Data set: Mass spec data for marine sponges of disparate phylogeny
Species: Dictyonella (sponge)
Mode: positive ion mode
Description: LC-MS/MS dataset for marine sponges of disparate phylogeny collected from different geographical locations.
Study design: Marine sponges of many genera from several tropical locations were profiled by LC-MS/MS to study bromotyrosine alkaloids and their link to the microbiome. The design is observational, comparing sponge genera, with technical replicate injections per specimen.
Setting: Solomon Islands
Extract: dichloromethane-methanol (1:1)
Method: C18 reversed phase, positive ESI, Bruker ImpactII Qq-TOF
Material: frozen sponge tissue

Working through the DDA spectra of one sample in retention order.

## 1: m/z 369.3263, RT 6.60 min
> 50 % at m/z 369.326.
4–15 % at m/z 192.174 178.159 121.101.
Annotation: C25H41N2+; most likely C25H40N2 as [M+H]+. No structure assigned. Confidence 0.92.
Chance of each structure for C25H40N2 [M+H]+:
Haliclonadiamine, C1=CC2C(CC3CCCCC32)NCCCNC2CC3CCCCC3C2C=C1 0.07
1,4-bis(2-adamantyl)-1,4-diazepane, C1CN(C2C3CC4CC(C3)CC2C4)CCN(C2C3CC4CC(C3)CC2C4)C1 0.05
1,3-bis(1-tricyclo[5.3.1.03,9]undecanyl)imidazolidine, C1CC2CC3CC(N4CCN(C56CC7CCCC(C5)C(C7)C6)C4)(C2)CC3C1 0.05
none of these 0.83
Annotated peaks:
369.326 = precursor
192.174 = C13H22N+
178.159 = C12H20N+
121.101 = C9H13+

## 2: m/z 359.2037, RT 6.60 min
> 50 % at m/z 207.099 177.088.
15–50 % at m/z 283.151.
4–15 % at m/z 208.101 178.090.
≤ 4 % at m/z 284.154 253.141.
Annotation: The ion is C14H27N6O5+. Class: Organonitrogen compounds. Confidence 0.97.
Chance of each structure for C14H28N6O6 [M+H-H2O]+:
COCN(CO)c1nc(N(COC)COC)nc(N(COC)COC)n1 0.30
none of these 0.70
Annotated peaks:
283.151 = C11H19N6O3+
207.099 = C7H15N2O5+

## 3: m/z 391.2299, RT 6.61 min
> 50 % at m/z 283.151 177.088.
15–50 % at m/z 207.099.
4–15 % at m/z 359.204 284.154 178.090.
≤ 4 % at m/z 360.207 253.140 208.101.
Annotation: Neutral formula C15H30N6O6 ([M+H]+); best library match Hexa(methoxymethyl)melamine, SMILES COCN(COC)c1nc(N(COC)COC)nc(N(COC)COC)n1. (Organic nitrogen compounds / Organonitrogen compounds).
Annotated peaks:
359.204 = C14H27N6O5+
253.140 = C9H21N2O6+

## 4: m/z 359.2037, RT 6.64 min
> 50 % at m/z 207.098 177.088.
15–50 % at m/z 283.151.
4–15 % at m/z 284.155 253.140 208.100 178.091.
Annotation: The ion is C14H27N6O5+. Class: Organonitrogen compounds. Confidence 0.97.
Chance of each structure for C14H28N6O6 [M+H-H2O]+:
COCN(CO)c1nc(N(COC)COC)nc(N(COC)COC)n1 0.30
none of these 0.70
Annotated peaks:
283.151 = C11H19N6O3+
253.140 = C10H17N6O2+
207.098 = C7H15N2O5+

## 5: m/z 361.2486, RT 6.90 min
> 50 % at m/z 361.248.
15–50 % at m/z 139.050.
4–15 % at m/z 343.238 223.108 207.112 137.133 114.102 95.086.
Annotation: The ion is C21H33N2O3+. Confidence 0.93.
Annotated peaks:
361.248 = precursor
343.238 = C21H31N2O2+
223.108 = C11H15N2O3+
207.112 = C11H15N2O2+
139.050 = C6H7N2O2+
95.086 = C7H11+

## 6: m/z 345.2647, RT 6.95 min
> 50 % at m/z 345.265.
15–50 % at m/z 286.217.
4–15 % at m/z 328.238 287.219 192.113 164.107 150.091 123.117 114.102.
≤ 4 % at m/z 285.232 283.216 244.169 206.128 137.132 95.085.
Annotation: C20H33N4O+; most likely C20H32N4O as [M+H]+. No structure assigned. Confidence 0.89.
Annotated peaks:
345.265 = precursor
328.238 = C20H30N3O+
286.217 = C19H28NO+
285.232 = C19H29N2+
283.216 = C19H27N2+
244.169 = C16H22NO+
206.128 = C11H16N3O+
192.113 = C10H14N3O+
164.107 = C10H14NO+
150.091 = C9H12NO+
123.117 = C9H15+
114.102 = C5H12N3+
95.085 = C7H11+

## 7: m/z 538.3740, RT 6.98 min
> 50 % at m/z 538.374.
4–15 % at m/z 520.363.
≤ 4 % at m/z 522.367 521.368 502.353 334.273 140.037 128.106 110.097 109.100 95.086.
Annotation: Ion formula probably C30H52NO7+. Confidence 0.69.
Annotated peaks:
538.374 = precursor
520.363 = C30H50NO6+
502.353 = C30H48NO5+
334.273 = C21H36NO2+
128.106 = C7H14NO+
110.097 = C7H12N+
109.100 = C8H13+
95.086 = C7H11+

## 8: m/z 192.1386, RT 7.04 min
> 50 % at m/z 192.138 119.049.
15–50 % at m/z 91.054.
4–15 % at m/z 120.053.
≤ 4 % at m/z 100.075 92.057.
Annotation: The ion is C12H18NO+. Class: Benzene and substituted derivatives. Confidence 1.00.
Annotated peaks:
192.138 = precursor
119.049 = C8H7O+
100.075 = C5H10NO+
91.054 = C7H7+

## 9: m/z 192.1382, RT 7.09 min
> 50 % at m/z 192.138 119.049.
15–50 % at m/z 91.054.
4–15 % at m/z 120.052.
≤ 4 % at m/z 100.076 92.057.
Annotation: The ion is C12H18NO+. Class: Benzene and substituted derivatives. Confidence 1.00.
Annotated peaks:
192.138 = precursor
119.049 = C8H7O+
100.076 = C5H10NO+
91.054 = C7H7+

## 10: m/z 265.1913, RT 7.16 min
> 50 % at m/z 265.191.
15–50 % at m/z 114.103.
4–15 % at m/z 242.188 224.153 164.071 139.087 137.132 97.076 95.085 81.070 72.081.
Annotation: The ion is C15H25N2O2+. Confidence 0.95.
Annotated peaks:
265.191 = precursor
164.071 = C9H10NO2+
139.087 = C7H11N2O+
97.076 = C5H9N2+
95.085 = C7H11+
81.070 = C6H9+
72.081 = C4H10N+

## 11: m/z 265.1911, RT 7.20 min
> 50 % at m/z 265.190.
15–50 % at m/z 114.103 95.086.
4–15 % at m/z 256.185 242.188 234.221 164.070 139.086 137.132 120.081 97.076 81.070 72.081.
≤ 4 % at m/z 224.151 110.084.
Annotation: The ion is C15H25N2O2+. Confidence 0.95.
Annotated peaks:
265.190 = precursor
164.070 = C9H10NO2+
139.086 = C7H11N2O+
120.081 = C8H10N+
97.076 = C5H9N2+
95.086 = C7H11+
81.070 = C6H9+
72.081 = C4H10N+

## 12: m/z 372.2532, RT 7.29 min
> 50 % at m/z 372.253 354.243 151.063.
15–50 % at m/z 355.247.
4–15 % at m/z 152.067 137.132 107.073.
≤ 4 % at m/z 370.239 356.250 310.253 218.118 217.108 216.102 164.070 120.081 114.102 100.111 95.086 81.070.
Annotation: Ion formula probably C23H34NO3+. Confidence 0.64.
Annotated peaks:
372.253 = precursor
354.243 = C23H32NO2+
310.253 = C22H32N+
218.118 = C13H16NO2+
216.102 = C13H14NO2+
100.111 = C6H14N+
95.086 = C7H11+

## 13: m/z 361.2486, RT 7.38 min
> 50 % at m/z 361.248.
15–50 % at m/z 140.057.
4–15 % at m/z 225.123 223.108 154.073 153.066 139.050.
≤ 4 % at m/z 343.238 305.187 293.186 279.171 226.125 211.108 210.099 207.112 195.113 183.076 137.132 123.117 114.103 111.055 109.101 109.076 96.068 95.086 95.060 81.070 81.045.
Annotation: C21H33N2O3+; most likely C21H32N2O3 as [M+H]+. No structure assigned. Confidence 0.82.
Annotated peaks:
361.248 = precursor
343.238 = C21H31N2O2+
305.187 = C17H25N2O3+
293.186 = C16H25N2O3+
279.171 = C15H23N2O3+
225.123 = C11H17N2O3+
223.108 = C11H15N2O3+
211.108 = C10H15N2O3+
207.112 = C11H15N2O2+
195.113 = C10H15N2O2+
183.076 = C8H11N2O3+
153.066 = C7H9N2O2+
139.050 = C6H7N2O2+
123.117 = C9H15+
111.055 = C5H7N2O+
109.101 = C8H13+
109.076 = C6H9N2+
95.086 = C7H11+
95.060 = C5H7N2+
81.070 = C6H9+
81.045 = C4H5N2+

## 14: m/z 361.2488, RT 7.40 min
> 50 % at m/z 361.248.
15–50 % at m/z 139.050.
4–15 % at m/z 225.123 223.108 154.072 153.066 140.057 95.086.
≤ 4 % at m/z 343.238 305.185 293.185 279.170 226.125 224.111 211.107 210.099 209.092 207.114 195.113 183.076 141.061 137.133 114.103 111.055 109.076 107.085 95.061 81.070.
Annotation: C21H33N2O3+; most likely C21H32N2O3 as [M+H]+. No structure assigned. Confidence 0.82.
Annotated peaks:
361.248 = precursor
343.238 = C21H31N2O2+
305.185 = C17H25N2O3+
293.185 = C16H25N2O3+
279.170 = C15H23N2O3+
225.123 = C11H17N2O3+
223.108 = C11H15N2O3+
211.107 = C10H15N2O3+
209.092 = C10H13N2O3+
207.114 = C11H15N2O2+
195.113 = C10H15N2O2+
183.076 = C8H11N2O3+
153.066 = C7H9N2O2+
139.050 = C6H7N2O2+
111.055 = C5H7N2O+
109.076 = C6H9N2+
107.085 = C8H11+
95.086 = C7H11+
95.061 = C5H7N2+
81.070 = C6H9+

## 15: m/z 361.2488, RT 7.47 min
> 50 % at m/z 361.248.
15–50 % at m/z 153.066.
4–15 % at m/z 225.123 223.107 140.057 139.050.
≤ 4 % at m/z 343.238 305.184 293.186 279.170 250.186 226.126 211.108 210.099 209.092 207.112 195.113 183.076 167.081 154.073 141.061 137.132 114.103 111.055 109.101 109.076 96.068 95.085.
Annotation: C21H33N2O3+; most likely C21H32N2O3 as [M+H]+. No structure assigned. Confidence 0.82.
Annotated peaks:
361.248 = precursor
343.238 = C21H31N2O2+
305.184 = C17H25N2O3+
293.186 = C16H25N2O3+
279.170 = C15H23N2O3+
225.123 = C11H17N2O3+
223.107 = C11H15N2O3+
211.108 = C10H15N2O3+
207.112 = C11H15N2O2+
195.113 = C10H15N2O2+
183.076 = C8H11N2O3+
167.081 = C8H11N2O2+
153.066 = C7H9N2O2+
139.050 = C6H7N2O2+
111.055 = C5H7N2O+
109.101 = C8H13+
109.076 = C6H9N2+
95.085 = C7H11+

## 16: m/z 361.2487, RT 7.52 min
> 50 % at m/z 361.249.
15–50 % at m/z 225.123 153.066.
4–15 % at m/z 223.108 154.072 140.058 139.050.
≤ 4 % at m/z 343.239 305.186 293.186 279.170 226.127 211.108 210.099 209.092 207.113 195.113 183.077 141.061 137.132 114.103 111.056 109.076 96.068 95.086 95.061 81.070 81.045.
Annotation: C21H33N2O3+; most likely C21H32N2O3 as [M+H]+. No structure assigned. Confidence 0.82.
Annotated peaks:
361.249 = precursor
343.239 = C21H31N2O2+
305.186 = C17H25N2O3+
293.186 = C16H25N2O3+
225.123 = C11H17N2O3+
223.108 = C11H15N2O3+
211.108 = C10H15N2O3+
209.092 = C10H13N2O3+
207.113 = C11H15N2O2+
195.113 = C10H15N2O2+
183.077 = C8H11N2O3+
153.066 = C7H9N2O2+
139.050 = C6H7N2O2+
111.056 = C5H7N2O+
109.076 = C6H9N2+
95.086 = C7H11+
95.061 = C5H7N2+
81.070 = C6H9+
81.045 = C4H5N2+

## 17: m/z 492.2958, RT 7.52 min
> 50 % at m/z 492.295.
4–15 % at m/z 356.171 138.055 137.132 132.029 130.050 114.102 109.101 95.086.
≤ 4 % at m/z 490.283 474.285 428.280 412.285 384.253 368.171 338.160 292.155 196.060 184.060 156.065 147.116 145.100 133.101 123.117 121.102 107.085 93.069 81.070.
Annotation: The ion is C27H42NO7+. Confidence 0.99.
Annotated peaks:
492.295 = precursor
474.285 = C27H40NO6+
428.280 = C26H38NO4+
412.285 = C26H38NO3+
384.253 = C24H34NO3+
368.171 = C18H26NO7+
356.171 = C17H26NO7+
338.160 = C17H24NO6+
292.155 = C16H22NO4+
196.060 = C9H10NO4+
184.060 = C8H10NO4+
156.065 = C7H10NO3+
147.116 = C11H15+
145.100 = C11H13+
138.055 = C7H8NO2+
133.101 = C10H13+
132.029 = C4H6NO4+
130.050 = C5H8NO3+
123.117 = C9H15+
121.102 = C9H13+
109.101 = C8H13+
107.085 = C8H11+
95.086 = C7H11+
93.069 = C7H9+
81.070 = C6H9+

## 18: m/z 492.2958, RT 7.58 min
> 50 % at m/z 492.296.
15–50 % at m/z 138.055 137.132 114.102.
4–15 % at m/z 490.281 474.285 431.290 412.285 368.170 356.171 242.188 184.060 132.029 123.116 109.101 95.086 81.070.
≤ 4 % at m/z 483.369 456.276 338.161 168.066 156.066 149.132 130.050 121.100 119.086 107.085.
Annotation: The ion is C27H42NO7+. Confidence 0.99.
Annotated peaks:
492.296 = precursor
474.285 = C27H40NO6+
456.276 = C27H38NO5+
412.285 = C26H38NO3+
368.170 = C18H26NO7+
356.171 = C17H26NO7+
338.161 = C17H24NO6+
184.060 = C8H10NO4+
168.066 = C8H10NO3+
156.066 = C7H10NO3+
149.132 = C11H17+
138.055 = C7H8NO2+
132.029 = C4H6NO4+
130.050 = C5H8NO3+
123.116 = C9H15+
121.100 = C9H13+
119.086 = C9H11+
109.101 = C8H13+
107.085 = C8H11+
95.086 = C7H11+
81.070 = C6H9+

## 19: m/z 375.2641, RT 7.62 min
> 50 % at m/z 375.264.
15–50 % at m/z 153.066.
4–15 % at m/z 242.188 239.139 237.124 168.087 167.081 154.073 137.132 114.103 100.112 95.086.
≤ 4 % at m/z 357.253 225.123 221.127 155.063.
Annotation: Ion formula probably C22H35N2O3+. Confidence 0.65.
Annotated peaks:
375.264 = precursor
357.253 = C22H33N2O2+
239.139 = C12H19N2O3+
237.124 = C12H17N2O3+
225.123 = C11H17N2O3+
221.127 = C12H17N2O2+
167.081 = C8H11N2O2+
153.066 = C7H9N2O2+
100.112 = C6H14N+
95.086 = C7H11+

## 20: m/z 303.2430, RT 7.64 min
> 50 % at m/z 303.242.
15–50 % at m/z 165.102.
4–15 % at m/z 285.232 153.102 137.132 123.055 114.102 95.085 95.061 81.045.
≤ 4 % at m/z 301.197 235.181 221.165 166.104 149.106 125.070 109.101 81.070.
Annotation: C19H31N2O+; most likely C19H30N2O as [M+H]+. No structure assigned. Confidence 0.84.
Annotated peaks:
303.242 = precursor
285.232 = C19H29N2+
235.181 = C14H23N2O+
221.165 = C13H21N2O+
165.102 = C9H13N2O+
153.102 = C8H13N2O+
149.106 = C9H13N2+
125.070 = C6H9N2O+
123.055 = C6H7N2O+
109.101 = C8H13+
95.085 = C7H11+
95.061 = C5H7N2+
81.070 = C6H9+
81.045 = C4H5N2+

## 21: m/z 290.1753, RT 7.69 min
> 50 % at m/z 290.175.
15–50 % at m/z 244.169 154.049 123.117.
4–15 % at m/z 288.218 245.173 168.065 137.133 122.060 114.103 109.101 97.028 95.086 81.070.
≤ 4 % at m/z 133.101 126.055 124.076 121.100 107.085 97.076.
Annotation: The ion is C17H24NO3+. Confidence 1.00.
Annotated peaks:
290.175 = precursor
244.169 = C16H22NO+
168.065 = C8H10NO3+
154.049 = C7H8NO3+
133.101 = C10H13+
126.055 = C6H8NO2+
124.076 = C7H10NO+
123.117 = C9H15+
122.060 = C7H8NO+
121.100 = C9H13+
109.101 = C8H13+
107.085 = C8H11+
97.028 = C5H5O2+
95.086 = C7H11+
81.070 = C6H9+

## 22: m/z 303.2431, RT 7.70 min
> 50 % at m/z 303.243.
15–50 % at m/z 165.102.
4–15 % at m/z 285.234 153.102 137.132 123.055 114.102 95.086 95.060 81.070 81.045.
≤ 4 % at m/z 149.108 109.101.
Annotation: C19H31N2O+; most likely C19H30N2O as [M+H]+. No structure assigned. Confidence 0.84.
Annotated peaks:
303.243 = precursor
285.234 = C19H29N2+
165.102 = C9H13N2O+
153.102 = C8H13N2O+
149.108 = C9H13N2+
123.055 = C6H7N2O+
109.101 = C8H13+
95.086 = C7H11+
95.060 = C5H7N2+
81.070 = C6H9+
81.045 = C4H5N2+
